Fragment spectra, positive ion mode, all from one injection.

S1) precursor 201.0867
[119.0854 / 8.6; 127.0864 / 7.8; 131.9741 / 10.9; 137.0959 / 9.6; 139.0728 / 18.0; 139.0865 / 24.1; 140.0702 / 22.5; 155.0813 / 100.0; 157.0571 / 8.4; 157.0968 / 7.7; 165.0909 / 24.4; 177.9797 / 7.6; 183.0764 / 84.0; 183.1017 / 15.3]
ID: The ion is C8H13N2O4+. RT = 0.6 min.
Peaks: m/z 183.0764 C8H11N2O3+ loss of H2O | m/z 157.0968 C7H13N2O2+ loss of CO2 | m/z 155.0813 C7H11N2O2+ loss of CH2O2 | m/z 140.0702 C7H10NO2+ loss of CH3NO2 | m/z 139.0865 C7H11N2O+ loss of CH2O3 | m/z 127.0864 C6H11N2O+ loss of C2H2O3

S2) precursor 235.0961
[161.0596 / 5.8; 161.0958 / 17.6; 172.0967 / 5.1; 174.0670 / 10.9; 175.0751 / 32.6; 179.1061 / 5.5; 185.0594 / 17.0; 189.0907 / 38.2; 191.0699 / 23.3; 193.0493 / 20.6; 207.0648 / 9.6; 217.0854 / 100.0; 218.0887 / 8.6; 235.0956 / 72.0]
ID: C13H15O4+; most likely C13H14O4 as [M+H]+. No structure assigned. RT = 0.6 min.
Peaks: m/z 235.0956 C13H15O4+ precursor | m/z 217.0854 C13H13O3+ loss of H2O | m/z 207.0648 C11H11O4+ loss of C2H4 | m/z 193.0493 C10H9O4+ loss of C3H6 | m/z 191.0699 C11H11O3+ loss of C2H4O | m/z 189.0907 C12H13O2+ loss of CH2O2 | m/z 185.0594 C12H9O2+ loss of CH6O2 | m/z 179.1061 C11H15O2+ loss of C2O2 | m/z 175.0751 C11H11O2+ loss of C2H4O2 | m/z 174.0670 C11H10O2+• | m/z 161.0958 C11H13O+ loss of C2H2O3 | m/z 161.0596 C10H9O2+ loss of C3H6O2

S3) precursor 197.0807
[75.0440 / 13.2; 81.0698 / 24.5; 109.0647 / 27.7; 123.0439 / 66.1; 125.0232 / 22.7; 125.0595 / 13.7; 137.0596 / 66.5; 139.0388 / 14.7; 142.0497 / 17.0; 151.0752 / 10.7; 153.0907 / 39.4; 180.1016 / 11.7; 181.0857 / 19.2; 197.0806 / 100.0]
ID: The ion is C10H13O4+. RT = 0.7 min.
Peaks: m/z 197.0806 C10H13O4+ precursor | m/z 153.0907 C9H13O2+ loss of CO2 | m/z 151.0752 C9H11O2+ loss of CH2O2 | m/z 139.0388 C7H7O3+ loss of C3H6O | m/z 137.0596 C8H9O2+ loss of C2H4O2 | m/z 125.0595 C7H9O2+ loss of C3H4O2 | m/z 125.0232 C6H5O3+ loss of C4H8O | m/z 123.0439 C7H7O2+ loss of C3H6O2 | m/z 109.0647 C7H9O+ loss of C3H4O3 | m/z 81.0698 C6H9+ loss of C4H4O4 | m/z 75.0440 C3H7O2+ loss of C7H6O2

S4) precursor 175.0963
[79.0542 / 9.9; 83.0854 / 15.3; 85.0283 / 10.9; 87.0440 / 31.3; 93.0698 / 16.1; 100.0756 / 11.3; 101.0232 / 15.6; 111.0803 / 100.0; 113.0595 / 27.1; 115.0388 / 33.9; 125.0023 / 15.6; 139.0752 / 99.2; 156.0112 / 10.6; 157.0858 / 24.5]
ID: C8H15O4+; most likely C8H14O4 as [M+H]+. No structure assigned. RT = 0.7 min.
Peaks: m/z 157.0858 C8H13O3+ loss of H2O | m/z 139.0752 C8H11O2+ loss of 2 H2O | m/z 115.0388 C5H7O3+ loss of C3H8O | m/z 113.0595 C6H9O2+ loss of C2H6O2 | m/z 111.0803 C7H11O+ loss of CH2O2 + H2O | m/z 101.0232 C4H5O3+ loss of C4H10O | m/z 93.0698 C7H9+ loss of CH6O4 | m/z 87.0440 C4H7O2+ loss of C4H8O2 | m/z 85.0283 C4H5O2+ loss of C4H10O2 | m/z 83.0854 C6H11+ loss of C2H4O4 | m/z 79.0542 C6H7+ loss of C2H8O4

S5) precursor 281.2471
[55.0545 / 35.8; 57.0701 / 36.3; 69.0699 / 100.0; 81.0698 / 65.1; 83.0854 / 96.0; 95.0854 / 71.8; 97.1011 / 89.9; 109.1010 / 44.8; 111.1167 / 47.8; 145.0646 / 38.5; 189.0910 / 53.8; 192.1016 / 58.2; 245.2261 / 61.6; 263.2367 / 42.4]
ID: The ion is C18H33O2+. Class: Fatty Acyls. RT = 0.7 min.
Peaks: m/z 263.2367 C18H31O+ loss of H2O | m/z 245.2261 C18H29+ loss of 2 H2O | m/z 111.1167 C8H15+ loss of C10H18O2 | m/z 109.1010 C8H13+ loss of C10H20O2 | m/z 97.1011 C7H13+ loss of C11H20O2 | m/z 95.0854 C7H11+ loss of C11H22O2 | m/z 83.0854 C6H11+ loss of C12H22O2 | m/z 81.0698 C6H9+ | m/z 69.0699 C5H9+ | m/z 57.0701 C4H9+ | m/z 55.0545 C4H7+

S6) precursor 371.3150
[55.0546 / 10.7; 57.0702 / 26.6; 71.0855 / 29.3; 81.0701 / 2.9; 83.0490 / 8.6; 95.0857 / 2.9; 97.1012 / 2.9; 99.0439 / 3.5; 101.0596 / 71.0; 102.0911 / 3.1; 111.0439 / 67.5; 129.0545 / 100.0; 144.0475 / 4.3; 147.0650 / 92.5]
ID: Di(2-ethylhexyl) adipate, C22H42O4, [M+H]+, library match (level 2). SMILES C(CCCC(=O)OCC(CC)CCCC)C(=O)OCC(CC)CCCC. RT = 0.7 min.
Peaks: m/z 147.0650 C6H11O4+ | m/z 129.0545 C6H9O3+ | m/z 111.0439 C6H7O2+ | m/z 101.0596 C5H9O2+ | m/z 83.0490 C5H7O+ | m/z 71.0855 C5H11+ | m/z 57.0702 C4H9+ from *CCCC | m/z 55.0546 C4H7+

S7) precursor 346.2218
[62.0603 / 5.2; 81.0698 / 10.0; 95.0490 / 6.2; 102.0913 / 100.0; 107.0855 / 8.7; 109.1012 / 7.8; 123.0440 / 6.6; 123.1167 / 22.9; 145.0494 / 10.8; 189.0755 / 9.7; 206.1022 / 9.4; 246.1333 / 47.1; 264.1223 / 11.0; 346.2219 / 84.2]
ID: C17H32NO6+; most likely C17H31NO6 as [M+H]+. No structure assigned. RT = 0.7 min.
Structure candidates for C17H31NO6 [M+H]+, most likely first: CC1(C)CC(O)CC(C)(C)N1CCOC(=O)CCC(=O)OCCO (in silico): 0.16 | COC(=O)CC(OCCN1C(C)(C)CC(O)CC1(C)C)C(=O)OC: 0.03 | none of these: 0.81
Peaks: m/z 346.2219 C17H32NO6+ precursor | m/z 246.1333 C11H20NO5+ loss of C6H12O | m/z 206.1022 C8H16NO5+ loss of C9H16O | m/z 189.0755 C8H13O5+ loss of C9H19NO | m/z 145.0494 C6H9O4+ | m/z 123.1167 C9H15+ | m/z 123.0440 C7H7O2+ | m/z 109.1012 C8H13+ | m/z 107.0855 C8H11+ | m/z 102.0913 C5H12NO+ | m/z 95.0490 C6H7O+ | m/z 81.0698 C6H9+ | m/z 62.0603 C2H8NO+

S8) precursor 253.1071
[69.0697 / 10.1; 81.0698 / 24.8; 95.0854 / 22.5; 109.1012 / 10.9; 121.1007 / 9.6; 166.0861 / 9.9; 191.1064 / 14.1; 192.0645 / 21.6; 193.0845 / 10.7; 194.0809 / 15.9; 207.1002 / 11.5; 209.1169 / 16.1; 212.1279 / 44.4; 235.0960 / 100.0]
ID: C13H17O5+; most likely C13H16O5 as [M+H]+. No structure assigned. RT = 0.7 min.
Peaks: m/z 235.0960 C13H15O4+ loss of H2O | m/z 209.1169 C12H17O3+ loss of CO2 | m/z 191.1064 C12H15O2+ loss of CH2O3 | m/z 109.1012 C8H13+ loss of C5H4O5 | m/z 95.0854 C7H11+ loss of C6H6O5 | m/z 81.0698 C6H9+ loss of C7H8O5 | m/z 69.0697 C5H9+ loss of C8H8O5

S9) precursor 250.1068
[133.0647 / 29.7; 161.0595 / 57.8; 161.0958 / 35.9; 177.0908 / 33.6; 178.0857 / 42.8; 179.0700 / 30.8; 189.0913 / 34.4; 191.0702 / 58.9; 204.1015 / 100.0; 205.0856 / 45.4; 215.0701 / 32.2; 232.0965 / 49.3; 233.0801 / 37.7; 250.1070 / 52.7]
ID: The ion is C13H16NO4+. RT = 0.8 min.
Peaks: m/z 250.1070 C13H16NO4+ precursor | m/z 233.0801 C13H13O4+ loss of NH3 | m/z 232.0965 C13H14NO3+ loss of H2O | m/z 215.0701 C13H11O3+ loss of H2O + NH3 | m/z 205.0856 C12H13O3+ loss of CH3NO | m/z 204.1015 C12H14NO2+ loss of CH2O2 | m/z 191.0702 C11H11O3+ loss of C2H5NO | m/z 189.0913 C12H13O2+ loss of CH3NO2 | m/z 179.0700 C10H11O3+ loss of C3H5NO | m/z 178.0857 C10H12NO2+ loss of C3H4O2 | m/z 177.0908 C11H13O2+ loss of C2H3NO2 | m/z 161.0958 C11H13O+ loss of C2H3NO3 | m/z 161.0595 C10H9O2+ loss of C3H7NO2 | m/z 133.0647 C9H9O+ loss of C4H7NO3

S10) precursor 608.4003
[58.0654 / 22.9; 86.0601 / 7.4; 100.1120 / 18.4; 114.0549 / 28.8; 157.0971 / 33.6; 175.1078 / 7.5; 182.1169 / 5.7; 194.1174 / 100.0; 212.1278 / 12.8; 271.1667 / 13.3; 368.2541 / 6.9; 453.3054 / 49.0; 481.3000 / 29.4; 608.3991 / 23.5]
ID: C31H54N5O7+; most likely C31H53N5O7 as [M+H]+. No structure assigned. RT = 0.8 min.
Structure candidates for C31H53N5O7 [M+H]+, most likely first: CCC(C)C1NC(=O)C2CCCN2C(=O)C(C(C)CC)OC(=O)CCNC(=O)C(C)N(C)C(=O)C(C(C)CC)N(C)C1=O: 0.07 | CCC(C)C1N=C(O)C2CCCN2C(=O)C(CC(C)C)OC(=O)CCN=C(O)C(C)N(C)C(=O)C(C(C)CC)N(C)C1=O: 0.06 | none of these: 0.87
Peaks: m/z 608.3991 C31H54N5O7+ precursor | m/z 481.3000 C24H41N4O6+ loss of C7H13NO | m/z 453.3054 C23H41N4O5+ loss of C8H13NO2 | m/z 368.2541 C19H34N3O4+ | m/z 271.1667 C16H21N3O+• | m/z 212.1278 C11H18NO3+ | m/z 194.1174 C11H16NO2+ | m/z 182.1169 C10H16NO2+ | m/z 175.1078 C7H15N2O3+ | m/z 157.0971 C7H13N2O2+ | m/z 114.0549 C5H8NO2+ | m/z 100.1120 C6H14N+ | m/z 86.0601 C4H8NO+ | m/z 58.0654 C3H8N+

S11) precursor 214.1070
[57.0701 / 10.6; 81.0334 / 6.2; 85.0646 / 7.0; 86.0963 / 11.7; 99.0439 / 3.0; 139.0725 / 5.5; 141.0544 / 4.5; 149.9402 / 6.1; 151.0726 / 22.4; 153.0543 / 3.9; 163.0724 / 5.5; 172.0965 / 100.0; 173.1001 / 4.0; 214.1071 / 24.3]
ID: The ion is C10H16NO4+. RT = 0.8 min.
Peaks: m/z 214.1071 C10H16NO4+ precursor | m/z 172.0965 C8H14NO3+ loss of C2H2O | m/z 141.0544 C7H9O3+ loss of C3H7NO | m/z 86.0963 C5H12N+ loss of C5H4O4 | m/z 85.0646 C5H9O+ loss of C5H7NO3 | m/z 81.0334 C5H5O+ loss of C5H11NO3 | m/z 57.0701 C4H9+ loss of C6H7NO4

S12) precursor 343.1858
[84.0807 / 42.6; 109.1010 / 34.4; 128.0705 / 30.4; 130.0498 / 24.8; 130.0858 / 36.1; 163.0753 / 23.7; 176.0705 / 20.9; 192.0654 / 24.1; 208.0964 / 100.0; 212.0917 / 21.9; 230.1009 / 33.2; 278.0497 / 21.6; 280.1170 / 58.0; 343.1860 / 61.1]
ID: The ion is C16H27N2O6+. RT = 0.8 min.
Peaks: m/z 343.1860 C16H27N2O6+ precursor | m/z 280.1170 C14H18NO5+ loss of C2H9NO | m/z 212.0917 C10H14NO4+ loss of C6H13NO2 | m/z 208.0964 C11H14NO3+ loss of C5H13NO3 | m/z 176.0705 C10H10NO2+ loss of C6H17NO4 | m/z 163.0753 C10H11O2+ loss of C6H16N2O4 | m/z 130.0858 C6H12NO2+ | m/z 130.0498 C5H8NO3+ | m/z 128.0705 C6H10NO2+ | m/z 109.1010 C8H13+ | m/z 84.0807 C5H10N+

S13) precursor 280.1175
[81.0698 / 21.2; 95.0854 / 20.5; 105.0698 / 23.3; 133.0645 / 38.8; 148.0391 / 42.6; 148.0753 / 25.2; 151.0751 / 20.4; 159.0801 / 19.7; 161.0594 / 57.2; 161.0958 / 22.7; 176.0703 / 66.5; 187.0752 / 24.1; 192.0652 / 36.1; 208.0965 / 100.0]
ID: The ion is C14H18NO5+. RT = 0.8 min.
Peaks: m/z 208.0965 C11H14NO3+ loss of C3H4O2 | m/z 192.0652 C10H10NO3+ loss of C4H8O2 | m/z 187.0752 C12H11O2+ loss of C2H7NO3 | m/z 176.0703 C10H10NO2+ loss of C4H8O3 | m/z 161.0958 C11H13O+ loss of C3H5NO4 | m/z 161.0594 C10H9O2+ loss of C4H9NO3 | m/z 159.0801 C11H11O+ loss of C3H7NO4 | m/z 151.0751 C9H11O2+ loss of C5H7NO3 | m/z 148.0753 C9H10NO+ loss of C5H8O4 | m/z 148.0391 C8H6NO2+ loss of C6H12O3 | m/z 133.0645 C9H9O+ loss of C5H9NO4 | m/z 105.0698 C8H9+ loss of C6H9NO5 | m/z 95.0854 C7H11+ loss of C7H7NO5 | m/z 81.0698 C6H9+ loss of C8H9NO5

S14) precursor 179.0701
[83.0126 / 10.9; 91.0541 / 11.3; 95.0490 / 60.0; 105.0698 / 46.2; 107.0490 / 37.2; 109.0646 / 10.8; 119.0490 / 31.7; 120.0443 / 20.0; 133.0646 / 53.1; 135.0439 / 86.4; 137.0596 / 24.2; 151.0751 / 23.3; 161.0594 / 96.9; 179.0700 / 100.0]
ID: The ion is C10H11O3+. RT = 0.8 min.
Peaks: m/z 179.0700 C10H11O3+ precursor | m/z 161.0594 C10H9O2+ loss of H2O | m/z 151.0751 C9H11O2+ loss of CO | m/z 137.0596 C8H9O2+ loss of C2H2O | m/z 135.0439 C8H7O2+ loss of C2H4O | m/z 133.0646 C9H9O+ loss of CH2O2 | m/z 119.0490 C8H7O+ loss of C2H4O2 | m/z 109.0646 C7H9O+ loss of C3H2O2 | m/z 107.0490 C7H7O+ loss of C3H4O2 | m/z 105.0698 C8H9+ loss of C2H2O3 | m/z 95.0490 C6H7O+ loss of C4H4O2 | m/z 91.0541 C7H7+ loss of C3H4O3 | m/z 83.0126 C4H3O2+ loss of C6H8O

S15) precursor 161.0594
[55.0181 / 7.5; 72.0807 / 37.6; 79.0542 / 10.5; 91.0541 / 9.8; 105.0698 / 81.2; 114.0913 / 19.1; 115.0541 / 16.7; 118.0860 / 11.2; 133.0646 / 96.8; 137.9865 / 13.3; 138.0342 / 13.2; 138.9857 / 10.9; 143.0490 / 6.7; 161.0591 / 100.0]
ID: The ion is C10H9O2+. RT = 0.9 min.
Peaks: m/z 161.0591 C10H9O2+ precursor | m/z 143.0490 C10H7O+ loss of H2O | m/z 133.0646 C9H9O+ loss of CO | m/z 115.0541 C9H7+ loss of CH2O2 | m/z 105.0698 C8H9+ loss of C2O2 | m/z 91.0541 C7H7+ loss of C3H2O2 | m/z 79.0542 C6H7+ loss of C4H2O2 | m/z 55.0181 C3H3O+ loss of C7H6O

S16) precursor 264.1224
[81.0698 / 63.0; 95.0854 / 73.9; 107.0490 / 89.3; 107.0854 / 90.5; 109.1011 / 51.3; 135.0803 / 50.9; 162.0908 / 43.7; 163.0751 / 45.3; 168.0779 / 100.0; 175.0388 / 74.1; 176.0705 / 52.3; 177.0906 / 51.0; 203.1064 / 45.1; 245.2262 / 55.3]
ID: Ion formula probably C14H18NO4+. RT = 0.9 min.
Peaks: m/z 203.1064 C13H15O2+ loss of CH3NO2 | m/z 177.0906 C11H13O2+ loss of C3H5NO2 | m/z 176.0705 C10H10NO2+ loss of C4H8O2 | m/z 175.0388 C10H7O3+ loss of C4H11NO | m/z 168.0779 C9H12O3+• | m/z 163.0751 C10H11O2+ loss of C4H7NO2 | m/z 162.0908 C10H12NO+ loss of C4H6O3 | m/z 135.0803 C9H11O+ loss of C5H7NO3 | m/z 109.1011 C8H13+ loss of C6H5NO4 | m/z 107.0854 C8H11+ loss of C6H7NO4 | m/z 107.0490 C7H7O+ loss of C7H11NO3 | m/z 95.0854 C7H11+ loss of C7H7NO4 | m/z 81.0698 C6H9+ loss of C8H9NO4

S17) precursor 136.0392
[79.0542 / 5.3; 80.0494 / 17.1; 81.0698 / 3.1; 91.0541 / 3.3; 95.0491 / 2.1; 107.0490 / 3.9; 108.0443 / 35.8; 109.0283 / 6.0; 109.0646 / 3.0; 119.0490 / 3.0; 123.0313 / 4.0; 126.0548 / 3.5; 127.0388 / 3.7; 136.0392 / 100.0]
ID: The ion is C7H6NO2+. RT = 1.0 min.
Peaks: m/z 136.0392 C7H6NO2+ precursor | m/z 123.0313 C6H5NO2+• | m/z 109.0283 C6H5O2+ loss of HCN | m/z 108.0443 C6H6NO+ loss of CO | m/z 80.0494 C5H6N+ loss of C2O2

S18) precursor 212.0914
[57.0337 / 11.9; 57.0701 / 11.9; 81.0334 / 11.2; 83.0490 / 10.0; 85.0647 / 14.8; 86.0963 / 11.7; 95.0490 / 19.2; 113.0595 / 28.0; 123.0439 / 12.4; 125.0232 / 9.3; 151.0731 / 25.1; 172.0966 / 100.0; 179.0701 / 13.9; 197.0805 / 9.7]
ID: The ion is C10H14NO4+. RT = 1.0 min.
Peaks: m/z 125.0232 C6H5O3+ loss of C4H9NO | m/z 123.0439 C7H7O2+ loss of C3H7NO2 | m/z 113.0595 C6H9O2+ loss of C4H5NO2 | m/z 95.0490 C6H7O+ loss of C4H7NO3 | m/z 85.0647 C5H9O+ loss of C5H5NO3 | m/z 83.0490 C5H7O+ loss of C5H7NO3 | m/z 81.0334 C5H5O+ loss of C5H9NO3 | m/z 57.0701 C4H9+ loss of C6H5NO4 | m/z 57.0337 C3H5O+ loss of C7H9NO3

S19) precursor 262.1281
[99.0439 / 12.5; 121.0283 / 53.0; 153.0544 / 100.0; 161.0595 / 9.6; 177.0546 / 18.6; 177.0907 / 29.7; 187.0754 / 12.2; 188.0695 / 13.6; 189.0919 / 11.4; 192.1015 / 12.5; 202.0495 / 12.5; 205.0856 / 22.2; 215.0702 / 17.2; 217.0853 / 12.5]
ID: C11H20NO6+; most likely C11H16O6 as [M+NH4]+. No structure assigned. RT = 1.0 min.
Peaks: m/z 177.0546 C10H9O3+ loss of CH11NO3 | m/z 161.0595 C10H9O2+ loss of CH11NO4 | m/z 153.0544 C8H9O3+ loss of C3H11NO3 | m/z 121.0283 C7H5O2+ loss of C4H15NO4 | m/z 99.0439 C5H7O2+ loss of C6H13NO4

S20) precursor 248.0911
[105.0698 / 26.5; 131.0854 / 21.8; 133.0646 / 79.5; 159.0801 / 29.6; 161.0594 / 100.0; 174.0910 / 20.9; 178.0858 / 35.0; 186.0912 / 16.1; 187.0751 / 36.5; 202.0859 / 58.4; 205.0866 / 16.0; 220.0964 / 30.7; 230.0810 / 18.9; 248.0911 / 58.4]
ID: The ion is C13H14NO4+. RT = 1.0 min.
Peaks: m/z 248.0911 C13H14NO4+ precursor | m/z 230.0810 C13H12NO3+ loss of H2O | m/z 220.0964 C12H14NO3+ loss of CO | m/z 205.0866 C12H13O3+ loss of HNCO | m/z 202.0859 C12H12NO2+ loss of CH2O2 | m/z 187.0751 C12H11O2+ loss of CH3NO2 | m/z 186.0912 C12H12NO+ loss of CH2O3 | m/z 178.0858 C10H12NO2+ loss of C3H2O2 | m/z 174.0910 C11H12NO+ loss of C2H2O3 | m/z 161.0594 C10H9O2+ loss of C3H5NO2 | m/z 159.0801 C11H11O+ loss of C2H3NO3 | m/z 133.0646 C9H9O+ loss of C4H5NO3 | m/z 131.0854 C10H11+ loss of C3H3NO4 | m/z 105.0698 C8H9+ loss of C5H5NO4

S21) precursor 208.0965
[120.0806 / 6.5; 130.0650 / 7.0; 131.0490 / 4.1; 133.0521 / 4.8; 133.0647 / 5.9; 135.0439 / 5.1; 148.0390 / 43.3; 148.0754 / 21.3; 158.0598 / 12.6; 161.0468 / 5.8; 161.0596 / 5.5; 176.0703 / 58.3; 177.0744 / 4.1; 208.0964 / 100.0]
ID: The ion is C11H14NO3+. RT = 1.1 min.
Peaks: m/z 208.0964 C11H14NO3+ precursor | m/z 176.0703 C10H10NO2+ loss of CH4O | m/z 161.0596 C10H9O2+ loss of CH5NO | m/z 158.0598 C10H8NO+ loss of CH6O2 | m/z 148.0754 C9H10NO+ loss of C2H4O2 | m/z 148.0390 C8H6NO2+ loss of C3H8O | m/z 135.0439 C8H7O2+ loss of C3H7NO | m/z 133.0647 C9H9O+ loss of C2H5NO2 | m/z 131.0490 C9H7O+ loss of C2H7NO2 | m/z 130.0650 C9H8N+ loss of C2H6O3 | m/z 120.0806 C8H10N+ loss of C3H4O3

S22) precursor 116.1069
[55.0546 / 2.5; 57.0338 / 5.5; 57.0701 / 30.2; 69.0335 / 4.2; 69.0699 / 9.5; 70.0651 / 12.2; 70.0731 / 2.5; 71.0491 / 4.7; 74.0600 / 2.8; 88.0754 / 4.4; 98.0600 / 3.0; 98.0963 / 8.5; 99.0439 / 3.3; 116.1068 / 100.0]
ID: The ion is C6H14NO+. RT = 1.1 min.
Peaks: m/z 116.1068 C6H14NO+ precursor | m/z 98.0963 C6H12N+ loss of H2O | m/z 88.0754 C4H10NO+ loss of C2H4 | m/z 74.0600 C3H8NO+ loss of C3H6 | m/z 71.0491 C4H7O+ loss of C2H7N | m/z 70.0651 C4H8N+ loss of C2H6O | m/z 69.0699 C5H9+ loss of CH5NO | m/z 57.0701 C4H9+ loss of C2H5NO | m/z 57.0338 C3H5O+ loss of C3H9N | m/z 55.0546 C4H7+ loss of C2H7NO

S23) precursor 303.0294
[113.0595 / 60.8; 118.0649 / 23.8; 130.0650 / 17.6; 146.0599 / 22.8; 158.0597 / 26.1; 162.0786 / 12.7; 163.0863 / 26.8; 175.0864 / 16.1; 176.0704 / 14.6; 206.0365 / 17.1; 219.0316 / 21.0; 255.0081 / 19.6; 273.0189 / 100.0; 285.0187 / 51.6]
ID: C12H13Cl2N2O3+; most likely C12H12Cl2N2O3 as [M+H]+. No structure assigned. RT = 1.1 min.
Peaks: m/z 285.0187 C12H11Cl2N2O2+ loss of H2O | m/z 273.0189 C11H11Cl2N2O2+ loss of CH2O | m/z 255.0081 C11H9Cl2N2O+ loss of CH4O2 | m/z 219.0316 C11H8ClN2O+ loss of CH5ClO2 | m/z 206.0365 C11H9ClNO+ loss of CH4ClNO2 | m/z 176.0704 C10H10NO2+ loss of C2H3Cl2NO | m/z 175.0864 C10H11N2O+ loss of C2H2Cl2O2 | m/z 163.0863 C9H11N2O+ loss of C3H2Cl2O2 | m/z 162.0786 C9H10N2O+• | m/z 158.0597 C10H8NO+ loss of C2H5Cl2NO2 | m/z 146.0599 C9H8NO+ loss of C3H5Cl2NO2 | m/z 130.0650 C9H8N+ loss of C3H5Cl2NO3 | m/z 118.0649 C8H8N+ loss of C4H5Cl2NO3 | m/z 113.0595 C6H9O2+ loss of C6H4Cl2N2O

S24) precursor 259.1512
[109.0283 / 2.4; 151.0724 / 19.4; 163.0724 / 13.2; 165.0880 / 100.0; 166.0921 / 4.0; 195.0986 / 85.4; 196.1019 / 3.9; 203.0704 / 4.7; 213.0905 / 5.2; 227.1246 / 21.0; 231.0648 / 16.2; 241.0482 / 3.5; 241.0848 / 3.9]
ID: C9H19N6O3+; most likely C9H18N6O3 as [M+H]+. No structure assigned. RT = 1.1 min.
Structure candidates for C9H18N6O3 [M+H]+, most likely first: COCNc1nc(NCOC)nc(NCOC)n1: 0.45 | COCNc1nc(N)nc(N(COC)COC)n1: 0.24 | none of these: 0.31
Peaks: m/z 227.1246 C8H15N6O2+ loss of CH4O | m/z 195.0986 C7H11N6O+ loss of C2H8O2 | m/z 165.0880 C6H9N6+ loss of C3H10O3 | m/z 163.0724 C6H7N6+ loss of C3H12O3

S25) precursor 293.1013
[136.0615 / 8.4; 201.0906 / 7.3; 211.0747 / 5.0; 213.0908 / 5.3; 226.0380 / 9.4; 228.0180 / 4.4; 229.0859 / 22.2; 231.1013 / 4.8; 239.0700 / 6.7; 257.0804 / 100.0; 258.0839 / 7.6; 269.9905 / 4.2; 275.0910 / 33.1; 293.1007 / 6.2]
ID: Tentative: Altenuene (C15H16O6, [M+H]+), COc1cc(O)c2c(c1)C1=CC(O)C(O)CC1(C)OC2=O, or a close isomer. RT = 1.2 min.
Peaks: m/z 293.1007 C15H17O6+ precursor | m/z 275.0910 C15H15O5+ loss of H2O | m/z 257.0804 C15H13O4+ loss of 2 H2O | m/z 239.0700 C15H11O3+ loss of 3 H2O | m/z 231.1013 C14H15O3+ loss of CH2O3 | m/z 229.0859 C14H13O3+ loss of CH2O2 + H2O | m/z 213.0908 C14H13O2+ loss of CH4O4 | m/z 211.0747 C14H11O2+ loss of CH6O4 | m/z 201.0906 C13H13O2+ loss of C2H4O4

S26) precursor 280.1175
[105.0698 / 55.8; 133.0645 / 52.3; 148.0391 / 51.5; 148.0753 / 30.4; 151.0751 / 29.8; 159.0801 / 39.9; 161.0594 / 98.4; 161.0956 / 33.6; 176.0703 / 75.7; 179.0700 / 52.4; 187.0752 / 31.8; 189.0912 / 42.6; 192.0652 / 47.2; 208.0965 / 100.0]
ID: The ion is C14H18NO5+. RT = 1.2 min.
Structure candidates, most likely first: C=C1C(O)C2(C(=O)N1OC)C(=CCC)C=CC(=O)C2O as [M+H]+: 0.32 | CCC=C1C=CC(=O)C(O)C12C(=O)N(OC)C1(C)OC21 as [M+H]+: 0.08 | CC=CC1C=CC(=O)C(O)C12C(=O)N(OC)C(C)(O)C2O as [M+H-H2O]+: 0.04 | none of these: 0.56
Peaks: m/z 208.0965 C11H14NO3+ loss of C3H4O2 | m/z 192.0652 C10H10NO3+ loss of C4H8O2 | m/z 189.0912 C12H13O2+ loss of C2H5NO3 | m/z 187.0752 C12H11O2+ loss of C2H7NO3 | m/z 179.0700 C10H11O3+ loss of C4H7NO2 | m/z 176.0703 C10H10NO2+ loss of C4H8O3 | m/z 161.0956 C11H13O+ loss of C3H5NO4 | m/z 161.0594 C10H9O2+ loss of C4H9NO3 | m/z 159.0801 C11H11O+ loss of C3H7NO4 | m/z 151.0751 C9H11O2+ loss of C5H7NO3 | m/z 148.0753 C9H10NO+ loss of C5H8O4 | m/z 148.0391 C8H6NO2+ loss of C6H12O3 | m/z 133.0645 C9H9O+ loss of C5H9NO4 | m/z 105.0698 C8H9+ loss of C6H9NO5

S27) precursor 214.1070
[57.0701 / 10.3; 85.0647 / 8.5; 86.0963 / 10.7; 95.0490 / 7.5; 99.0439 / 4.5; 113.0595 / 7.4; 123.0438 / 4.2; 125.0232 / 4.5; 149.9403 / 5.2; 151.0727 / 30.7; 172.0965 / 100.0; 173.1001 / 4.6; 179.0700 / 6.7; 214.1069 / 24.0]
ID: The ion is C10H16NO4+. RT = 1.2 min.
Peaks: m/z 214.1069 C10H16NO4+ precursor | m/z 179.0700 C10H11O3+ loss of H2O + NH3 | m/z 172.0965 C8H14NO3+ loss of C2H2O | m/z 125.0232 C6H5O3+ loss of C4H11NO | m/z 123.0438 C7H7O2+ loss of C3H9NO2 | m/z 113.0595 C6H9O2+ loss of C4H7NO2 | m/z 99.0439 C5H7O2+ loss of C5H9NO2 | m/z 95.0490 C6H7O+ loss of C4H9NO3 | m/z 86.0963 C5H12N+ loss of C5H4O4 | m/z 85.0647 C5H9O+ loss of C5H7NO3 | m/z 57.0701 C4H9+ loss of C6H7NO4

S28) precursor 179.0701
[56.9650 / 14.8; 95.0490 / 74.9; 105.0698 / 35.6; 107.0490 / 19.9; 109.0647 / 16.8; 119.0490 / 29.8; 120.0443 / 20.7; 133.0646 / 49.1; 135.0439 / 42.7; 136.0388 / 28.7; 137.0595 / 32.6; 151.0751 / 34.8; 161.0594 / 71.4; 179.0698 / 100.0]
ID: The ion is C10H11O3+. RT = 1.2 min.
Peaks: m/z 179.0698 C10H11O3+ precursor | m/z 161.0594 C10H9O2+ loss of H2O | m/z 151.0751 C9H11O2+ loss of CO | m/z 137.0595 C8H9O2+ loss of C2H2O | m/z 135.0439 C8H7O2+ loss of C2H4O | m/z 133.0646 C9H9O+ loss of CH2O2 | m/z 119.0490 C8H7O+ loss of C2H4O2 | m/z 109.0647 C7H9O+ loss of C3H2O2 | m/z 107.0490 C7H7O+ loss of C3H4O2 | m/z 105.0698 C8H9+ loss of C2H2O3 | m/z 95.0490 C6H7O+ loss of C4H4O2

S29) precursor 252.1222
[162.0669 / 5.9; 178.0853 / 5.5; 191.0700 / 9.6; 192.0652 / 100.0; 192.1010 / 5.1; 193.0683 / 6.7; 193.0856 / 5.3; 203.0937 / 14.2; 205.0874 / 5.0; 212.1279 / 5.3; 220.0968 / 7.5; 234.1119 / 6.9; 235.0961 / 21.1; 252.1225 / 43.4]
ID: The ion is C13H18NO4+. RT = 1.2 min.
Peaks: m/z 252.1225 C13H18NO4+ precursor | m/z 235.0961 C13H15O4+ loss of NH3 | m/z 234.1119 C13H16NO3+ loss of H2O | m/z 220.0968 C12H14NO3+ loss of CH4O | m/z 203.0937 C12H13NO2+• | m/z 193.0856 C11H13O3+ loss of C2H5NO | m/z 192.1010 C11H14NO2+ loss of C2H4O2 | m/z 192.0652 C10H10NO3+ loss of C3H8O | m/z 191.0700 C11H11O3+ loss of C2H7NO | m/z 178.0853 C10H12NO2+ loss of C3H6O2

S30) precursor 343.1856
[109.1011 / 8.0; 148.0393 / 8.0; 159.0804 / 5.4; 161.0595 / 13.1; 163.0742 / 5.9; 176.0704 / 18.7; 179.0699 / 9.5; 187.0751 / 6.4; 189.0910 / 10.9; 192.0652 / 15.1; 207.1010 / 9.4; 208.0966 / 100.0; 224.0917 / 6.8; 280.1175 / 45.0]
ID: C16H27N2O6+; most likely C16H23NO6 as [M+NH4]+. No structure assigned. RT = 1.3 min.
Peaks: m/z 280.1175 C14H18NO5+ loss of C2H9NO | m/z 224.0917 C11H14NO4+ loss of C5H13NO2 | m/z 208.0966 C11H14NO3+ loss of C5H13NO3 | m/z 207.1010 C12H15O3+ loss of C4H12N2O3 | m/z 187.0751 C12H11O2+ loss of C4H16N2O4 | m/z 179.0699 C10H11O3+ loss of C6H16N2O3 | m/z 176.0704 C10H10NO2+ loss of C6H17NO4 | m/z 163.0742 C10H11O2+ loss of C6H16N2O4 | m/z 161.0595 C10H9O2+ loss of C6H18N2O4 | m/z 159.0804 C11H11O+ loss of C5H16N2O5 | m/z 148.0393 C8H6NO2+ loss of C8H21NO4 | m/z 109.1011 C8H13+

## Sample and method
Organism or sample type: Alternaria
Acquired on: Q Exactive
Time: 3 weeks
Material: fungal culture extract
Method: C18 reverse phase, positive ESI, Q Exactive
Extract: ethyl acetate
Title: Chemical and Genetic Fungal Diversity
